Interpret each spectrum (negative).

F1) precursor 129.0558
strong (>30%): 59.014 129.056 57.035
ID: Ion formula C6H9O3-; adduct and structure open. Estimated probability 0.98. Elutes at 0.8 min. Energy setting: 30.
Assigned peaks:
- 129.056: C6H9O3- (precursor)
- 59.014: C2H3O2-
- 57.035: C3H5O-

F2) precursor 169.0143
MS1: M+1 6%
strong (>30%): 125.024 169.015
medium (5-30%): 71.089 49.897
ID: Ion C7H5O5-, likely [M-H]- of C7H6O5; structure open. Estimated probability 0.91. Elutes at 0.8 min. Energy setting: 30.
Possible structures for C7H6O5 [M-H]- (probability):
- 0.30 Phloroglucinol carboxylic acid, O=C(O)c1c(O)cc(O)cc1O
- 0.09 Gallic acid, O=C(O)c1cc(O)c(O)c(O)c1
- 0.61 something else
Assigned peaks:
- 169.015: C7H5O5- (precursor)
- 125.024: C6H5O3-

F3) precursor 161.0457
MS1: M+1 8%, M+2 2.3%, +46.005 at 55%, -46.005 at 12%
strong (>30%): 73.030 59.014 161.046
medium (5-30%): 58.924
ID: Ion formula C6H9O5-; adduct and structure open. Estimated probability 0.99. Elutes at 0.8 min. Energy setting: 30.
Assigned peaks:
- 161.046: C6H9O5- (precursor)
- 73.030: C3H5O2-
- 59.014: C2H3O2-

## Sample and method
Organism: Chryseobacterium timonianum
Mass spectrometer: Thermo Orbitrap Exploris 120
Material: sterilized milk culture
Method: negative ion mode
Strain: isolate G5
Treatment: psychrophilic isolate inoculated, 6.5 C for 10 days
Group: psychrophile
Run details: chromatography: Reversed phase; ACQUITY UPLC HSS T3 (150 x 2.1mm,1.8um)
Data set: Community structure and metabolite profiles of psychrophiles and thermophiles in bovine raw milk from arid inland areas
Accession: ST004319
